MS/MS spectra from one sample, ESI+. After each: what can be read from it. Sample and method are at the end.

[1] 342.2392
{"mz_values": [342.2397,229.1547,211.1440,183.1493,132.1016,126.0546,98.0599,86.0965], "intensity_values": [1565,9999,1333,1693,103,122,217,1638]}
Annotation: [M+H]+, C17H31N3O4, CCC(C)C(N)C(=O)N1CCCC1C(=O)NC(C(=O)O)C(C)CC, diprotin A [level 2] Stereochemistry is not determined. Compound class: Organic acids and derivatives > Carboxylic acids and derivatives. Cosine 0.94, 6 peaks. RT = 2.3 min.
Peaks: 86.0965 = C5H12N+; 98.0599 = C5H8NO+; 126.0546 = C6H8NO2+; 132.1016 = C6H14NO2+; 183.1493 = C10H19N2O+ (C7H13NO3 lost); 211.1440 = C11H19N2O2+ (C6H13NO2 lost); 229.1547 = C11H21N2O3+ (C6H11NO lost); 342.2397 = C17H32N3O4+ precursor

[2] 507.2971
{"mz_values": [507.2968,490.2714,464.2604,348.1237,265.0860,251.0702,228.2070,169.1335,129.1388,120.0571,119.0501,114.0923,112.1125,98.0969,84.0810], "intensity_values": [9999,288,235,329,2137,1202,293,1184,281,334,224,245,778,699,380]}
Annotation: Likely formula C29H38N4O4 ([M+H]+, ion C29H39N4O4+). Confidence 0.97. RT = 2.3 min.
Peaks: 84.0810 = C5H10N+; 98.0969 = C6H12N+; 112.1125 = C7H14N+; 114.0923 = C6H12NO+; 119.0501 = C8H7O+; 120.0571 = C8H8O+•; 129.1388 = C7H17N2+; 169.1335 = C9H17N2O+; 228.2070 = C12H26N3O+; 251.0702 = C16H11O3+; 265.0860 = C17H13O3+; 348.1237 = C21H18NO4+ (C8H21N3 lost); 490.2714 = C29H36N3O4+ (NH3 lost); 507.2968 = C29H39N4O4+ precursor

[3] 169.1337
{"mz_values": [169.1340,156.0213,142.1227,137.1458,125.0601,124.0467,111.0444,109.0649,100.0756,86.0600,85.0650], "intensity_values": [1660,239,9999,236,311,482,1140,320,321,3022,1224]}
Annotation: Likely formula C9H16N2O ([M+H]+, ion C9H17N2O+). Confidence 0.93. RT = 2.4 min.
Possible structures for C9H16N2O [M+H]+ (probability): 4-butylmorpholine-3-carbonitrile, CCCCN1CCOCC1C#N, p=0.30; not listed, p=0.70
Peaks: 85.0650 = C5H9O+ (C4H8N2 lost); 86.0600 = C4H8NO+ (C5H9N lost); 142.1227 = C8H16NO+ (HCN lost); 169.1340 = C9H17N2O+ precursor

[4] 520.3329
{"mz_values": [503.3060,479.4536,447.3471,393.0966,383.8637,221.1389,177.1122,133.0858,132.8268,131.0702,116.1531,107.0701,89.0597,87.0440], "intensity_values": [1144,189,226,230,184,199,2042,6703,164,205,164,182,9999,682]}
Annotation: C22H46O12, seen as [M+NH4]+. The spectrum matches undecaethylene glycol, OCCOCCOCCOCCOCCOCCOCCOCCOCCOCCOCCO (MSI level 2). Compound class: Organic oxygen compounds / Organooxygen compounds. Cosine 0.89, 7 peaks. RT = 2.4 min.
Peaks: 87.0440 = C4H7O2+; 89.0597 = C4H9O2+ (piece *CCOCCO); 131.0702 = C6H11O3+; 133.0858 = C6H13O3+ (piece *CCOCCOCCO); 177.1122 = C8H17O4+ (piece *CCOCCOCCOCCO); 221.1389 = C10H21O5+ (piece *CCOCCOCCOCCOCCO); 503.3060 = C22H47O12+ (NH3 lost)

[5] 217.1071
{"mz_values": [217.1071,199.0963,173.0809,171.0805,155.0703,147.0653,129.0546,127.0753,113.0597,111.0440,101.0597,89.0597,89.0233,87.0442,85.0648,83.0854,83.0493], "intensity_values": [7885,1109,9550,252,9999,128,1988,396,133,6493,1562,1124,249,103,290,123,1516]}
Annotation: Composition C10H17O5+; not identified further. Confidence 0.99. RT = 2.4 min.
Peaks: 83.0493 = C5H7O+ (C5H10O4 lost); 89.0597 = C4H9O2+ (C6H8O3 lost); 101.0597 = C5H9O2+ (C5H8O3 lost); 111.0440 = C6H7O2+ (C4H10O3 lost); 129.0546 = C6H9O3+ (C4H8O2 lost); 155.0703 = C8H11O3+ (C2H6O2 lost); 173.0809 = C8H13O4+ (C2H4O lost); 199.0963 = C10H15O4+ (H2O lost); 217.1071 = C10H17O5+ precursor

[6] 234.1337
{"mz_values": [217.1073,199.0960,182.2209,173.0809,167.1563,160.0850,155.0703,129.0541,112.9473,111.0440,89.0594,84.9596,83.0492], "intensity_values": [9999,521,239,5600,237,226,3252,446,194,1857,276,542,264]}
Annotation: Composition C10H20NO5+; not identified further. Confidence 1.00. RT = 2.4 min.
Peaks: 111.0440 = C6H7O2+ (C4H13NO3 lost); 129.0541 = C6H9O3+ (C4H11NO2 lost); 155.0703 = C8H11O3+ (C2H9NO2 lost); 173.0809 = C8H13O4+ (C2H7NO lost); 199.0960 = C10H15O4+ (H2O + NH3 lost); 217.1073 = C10H17O5+ (NH3 lost)

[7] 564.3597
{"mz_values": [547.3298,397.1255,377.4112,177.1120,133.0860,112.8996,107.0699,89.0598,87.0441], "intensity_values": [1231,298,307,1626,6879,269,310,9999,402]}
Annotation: Tentative: dodecaethylene glycol (C24H50O13, [M+NH4]+), OCCOCCOCCOCCOCCOCCOCCOCCOCCOCCOCCOCCO, or a close isomer. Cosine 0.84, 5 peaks. RT = 2.4 min.
Peaks: 87.0441 = C4H7O2+; 89.0598 = C4H9O2+; 133.0860 = C6H13O3+; 177.1120 = C8H17O4+

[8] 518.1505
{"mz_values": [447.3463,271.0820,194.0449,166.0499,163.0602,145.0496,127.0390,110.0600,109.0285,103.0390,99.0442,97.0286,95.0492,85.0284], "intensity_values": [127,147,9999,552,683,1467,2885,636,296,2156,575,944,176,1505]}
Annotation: Composition C21H28NO14+; not identified further. Class: Saccharolipids. Confidence 1.00. RT = 2.5 min.
Peaks: 85.0284 = C4H5O2+; 97.0286 = C5H5O2+; 99.0442 = C5H7O2+; 103.0390 = C4H7O3+; 110.0600 = C6H8NO+; 127.0390 = C6H7O3+; 145.0496 = C6H9O4+; 163.0602 = C6H11O5+; 166.0499 = C8H8NO3+; 194.0449 = C9H8NO4+

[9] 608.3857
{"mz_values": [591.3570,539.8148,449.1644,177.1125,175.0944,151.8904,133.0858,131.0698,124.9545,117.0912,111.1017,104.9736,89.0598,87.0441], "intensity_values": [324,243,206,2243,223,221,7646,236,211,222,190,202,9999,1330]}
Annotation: Formula C26H54O14, ion [M+NH4]+. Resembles HO-PEG13-OH (OCCOCCOCCOCCOCCOCCOCCOCCOCCOCCOCCOCCOCCO) but not peak for peak; possibly an isomer. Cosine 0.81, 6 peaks. RT = 2.5 min.
Peaks: 87.0441 = C4H7O2+; 89.0598 = C4H9O2+; 117.0912 = C6H13O2+; 133.0858 = C6H13O3+; 177.1125 = C8H17O4+

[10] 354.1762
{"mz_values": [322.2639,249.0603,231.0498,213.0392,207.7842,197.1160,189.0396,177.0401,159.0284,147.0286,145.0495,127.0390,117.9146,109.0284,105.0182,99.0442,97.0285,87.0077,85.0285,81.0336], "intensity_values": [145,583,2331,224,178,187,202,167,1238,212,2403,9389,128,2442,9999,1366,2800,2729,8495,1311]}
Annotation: Likely formula C14H24O9 ([M+NH4]+, ion C14H28NO9+). Confidence 1.00. RT = 2.5 min.
Possible structures for C14H24O9 [M+NH4]+ (probability): CC(C)CCOC1OC(COC(=O)CC(=O)O)C(O)C(O)C1O (in silico), p=0.07; CCCCCOC1OC(COC(=O)CC(=O)O)C(O)C(O)C1O (in silico), p=0.05; not listed, p=0.88
Peaks: 81.0336 = C5H5O+; 85.0285 = C4H5O2+; 87.0077 = C3H3O3+; 97.0285 = C5H5O2+; 99.0442 = C5H7O2+; 105.0182 = C3H5O4+; 109.0284 = C6H5O2+; 127.0390 = C6H7O3+; 145.0495 = C6H9O4+; 159.0284 = C6H7O5+ (C8H21NO4 lost)

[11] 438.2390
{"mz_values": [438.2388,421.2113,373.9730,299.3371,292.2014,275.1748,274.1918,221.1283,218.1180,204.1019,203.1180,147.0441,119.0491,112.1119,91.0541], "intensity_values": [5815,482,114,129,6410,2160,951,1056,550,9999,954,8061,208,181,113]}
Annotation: Formula C25H31N3O4, ion [M+H]+. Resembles Dicoumaroyl Spermidine (O=C(C=Cc1ccc(O)cc1)NCCCCNCCCNC(=O)C=Cc1ccc(O)cc1) but not peak for peak; possibly an isomer. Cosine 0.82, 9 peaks. RT = 2.5 min.
Peaks: 119.0491 = C8H7O+; 147.0441 = C9H7O2+; 203.1180 = C12H15N2O+; 204.1019 = C12H14NO2+; 221.1283 = C12H17N2O2+; 274.1918 = C16H24N3O+ (C9H8O3 lost); 275.1748 = C16H23N2O2+ (C9H9NO2 lost); 292.2014 = C16H26N3O2+ (C9H6O2 lost); 421.2113 = C25H29N2O4+ (NH3 lost); 438.2388 = C25H32N3O4+ precursor

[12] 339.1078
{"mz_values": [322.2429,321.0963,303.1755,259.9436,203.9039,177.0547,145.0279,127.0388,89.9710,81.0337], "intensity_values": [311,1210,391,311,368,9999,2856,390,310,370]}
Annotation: Composition C16H19O8+; not identified further. Confidence 1.00. RT = 2.6 min.
Peaks: 145.0279 = C9H5O2+ (C7H14O6 lost); 177.0547 = C10H9O3+ (C6H10O5 lost); 321.0963 = C16H17O7+ (H2O lost)

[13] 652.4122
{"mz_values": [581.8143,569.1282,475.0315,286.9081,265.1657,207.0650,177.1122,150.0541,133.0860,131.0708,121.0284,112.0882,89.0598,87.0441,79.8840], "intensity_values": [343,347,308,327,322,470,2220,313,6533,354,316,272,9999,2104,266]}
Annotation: Formula C28H58O15, ion [M+NH4]+. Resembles HO-PEG14-OH (OCCOCCOCCOCCOCCOCCOCCOCCOCCOCCOCCOCCOCCOCCO) but not peak for peak; possibly an isomer. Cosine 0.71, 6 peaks. RT = 2.6 min.
Peaks: 87.0441 = C4H7O2+; 89.0598 = C4H9O2+; 131.0708 = C6H11O3+; 133.0860 = C6H13O3+; 177.1122 = C8H17O4+

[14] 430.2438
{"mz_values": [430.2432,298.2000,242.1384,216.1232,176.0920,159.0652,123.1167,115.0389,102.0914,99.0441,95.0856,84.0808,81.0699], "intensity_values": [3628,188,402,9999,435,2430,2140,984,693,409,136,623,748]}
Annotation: Composition C21H36NO8+; not identified further. Class: Carboxylic acids and derivatives. Confidence 0.99. RT = 2.6 min.
Peaks: 81.0699 = C6H9+; 84.0808 = C5H10N+; 99.0441 = C5H7O2+; 102.0914 = C5H12NO+; 115.0389 = C5H7O3+; 123.1167 = C9H15+; 159.0652 = C7H11O4+; 176.0920 = C7H14NO4+; 216.1232 = C10H18NO4+; 242.1384 = C12H20NO4+ (C9H16O4 lost); 430.2432 = C21H36NO8+ precursor

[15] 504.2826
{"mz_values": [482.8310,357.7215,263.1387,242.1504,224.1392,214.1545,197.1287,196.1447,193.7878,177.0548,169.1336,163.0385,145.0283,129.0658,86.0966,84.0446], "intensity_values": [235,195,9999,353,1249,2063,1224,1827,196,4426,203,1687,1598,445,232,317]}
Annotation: Composition C25H38N5O6+; not identified further. Confidence 0.97. RT = 2.7 min.
Peaks: 129.0658 = C5H9N2O2+; 145.0283 = C9H5O2+; 163.0385 = C9H7O3+; 177.0548 = C10H9O3+; 196.1447 = C10H18N3O+; 197.1287 = C10H17N2O2+; 214.1545 = C10H20N3O2+; 224.1392 = C11H18N3O2+; 263.1387 = C14H19N2O3+

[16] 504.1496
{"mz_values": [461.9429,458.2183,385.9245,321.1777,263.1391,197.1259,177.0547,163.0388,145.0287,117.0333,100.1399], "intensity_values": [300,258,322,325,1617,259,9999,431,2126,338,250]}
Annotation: Unassigned. RT = 2.7 min

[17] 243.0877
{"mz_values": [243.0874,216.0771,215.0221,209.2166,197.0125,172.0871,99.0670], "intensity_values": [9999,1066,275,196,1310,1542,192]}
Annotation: [M+H]+ of C12H10N4O2: lumichrome, Cc1cc2nc3[nH]c(=O)[nH]c(=O)c3nc2cc1C. Class: Pteridines and derivatives. Confidence 0.92. RT = 2.8 min.
Possible structures for C12H10N4O2 [M+H]+ (probability): lumichrome, Cc1cc2nc3[nH]c(=O)[nH]c(=O)c3nc2cc1C, p=0.92; not listed, p=0.08
Peaks: 172.0871 = C10H10N3+ (C2HNO2 lost); 216.0771 = C11H10N3O2+ (HCN lost); 243.0874 = C12H11N4O2+ precursor

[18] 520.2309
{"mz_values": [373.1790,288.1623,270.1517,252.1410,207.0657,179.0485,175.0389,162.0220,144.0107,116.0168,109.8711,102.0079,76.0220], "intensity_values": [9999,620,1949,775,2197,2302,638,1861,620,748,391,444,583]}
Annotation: Likely formula C22H37N3O9S ([M+H]+, ion C22H38N3O9S+). Class: Carboxylic acids and derivatives. Confidence 0.90. RT = 2.8 min.
Peaks: 76.0220 = C2H6NS+; 116.0168 = C4H6NOS+; 144.0107 = C5H6NO2S+; 162.0220 = C5H8NO3S+; 175.0389 = C10H7O3+; 207.0657 = C11H11O4+; 252.1410 = C14H22NOS+; 270.1517 = C14H24NO2S+; 288.1623 = C14H26NO3S+; 373.1790 = C17H29N2O5S+ (C5H9NO4 lost)

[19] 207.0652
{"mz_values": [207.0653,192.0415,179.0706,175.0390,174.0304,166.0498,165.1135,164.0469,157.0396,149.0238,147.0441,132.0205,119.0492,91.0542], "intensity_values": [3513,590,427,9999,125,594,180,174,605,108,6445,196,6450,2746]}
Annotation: Composition C11H11O4+; not identified further. Class: Cinnamic acids and derivatives. Possibly formed in the source. Confidence 1.00. RT = 2.9 min.
Peaks: 91.0542 = C7H7+ (C4H4O4 lost); 119.0492 = C8H7O+ (C3H4O3 lost); 147.0441 = C9H7O2+ (C2H4O2 lost); 175.0390 = C10H7O3+ (CH4O lost); 179.0706 = C10H11O3+ (CO lost); 207.0653 = C11H11O4+ precursor

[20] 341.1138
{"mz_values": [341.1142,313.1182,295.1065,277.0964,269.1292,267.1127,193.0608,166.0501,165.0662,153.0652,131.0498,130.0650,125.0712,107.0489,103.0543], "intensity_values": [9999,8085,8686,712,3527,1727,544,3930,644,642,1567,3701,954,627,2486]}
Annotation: Tentative composition C18H17N2O5+. Confidence 0.56. RT = 3.0 min.
Peaks: 103.0543 = C8H7+; 107.0489 = C7H7O+; 125.0712 = C6H9N2O+; 130.0650 = C9H8N+; 131.0498 = C9H7O+; 153.0652 = C7H9N2O2+ (C11H8O3 lost); 165.0662 = C8H9N2O2+ (C10H8O3 lost); 166.0501 = C8H8NO3+ (C10H9NO2 lost); 193.0608 = C9H9N2O3+ (C9H8O2 lost); 267.1127 = C16H15N2O2+ (C2H2O3 lost); 269.1292 = C16H17N2O2+ (C2O3 lost); 277.0964 = C17H13N2O2+ (CH2O2 + H2O lost); 295.1065 = C17H15N2O3+ (CH2O2 lost); 313.1182 = C17H17N2O4+ (CO lost); 341.1142 = C18H17N2O5+ precursor

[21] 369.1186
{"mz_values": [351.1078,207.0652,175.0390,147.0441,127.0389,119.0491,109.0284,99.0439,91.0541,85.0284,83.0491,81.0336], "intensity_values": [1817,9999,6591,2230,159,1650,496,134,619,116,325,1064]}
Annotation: Composition C17H21O9+; not identified further. Class: Cinnamic acids and derivatives. Confidence 1.00. RT = 3.1 min.
Peaks: 81.0336 = C5H5O+; 91.0541 = C7H7+; 109.0284 = C6H5O2+; 119.0491 = C8H7O+; 147.0441 = C9H7O2+; 175.0390 = C10H7O3+ (C7H14O6 lost); 207.0652 = C11H11O4+ (C6H10O5 lost); 351.1078 = C17H19O8+ (H2O lost)

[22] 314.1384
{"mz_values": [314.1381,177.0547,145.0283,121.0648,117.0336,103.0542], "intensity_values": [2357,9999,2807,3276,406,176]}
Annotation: Composition C18H20NO4+; not identified further. Class: Phenols. Confidence 1.00. RT = 3.2 min.
Peaks: 117.0336 = C8H5O+ (C10H15NO3 lost); 121.0648 = C8H9O+ (C10H11NO3 lost); 145.0283 = C9H5O2+ (C9H15NO2 lost); 177.0547 = C10H9O3+ (C8H11NO lost); 314.1381 = C18H20NO4+ precursor

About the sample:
Species: Zea mays, Bacillus subtilis
Instrument: Q-Exactive
Preparation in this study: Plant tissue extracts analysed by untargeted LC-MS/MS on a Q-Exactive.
Time: time point T2
Material: sprout
Study: Corn Time Laps II
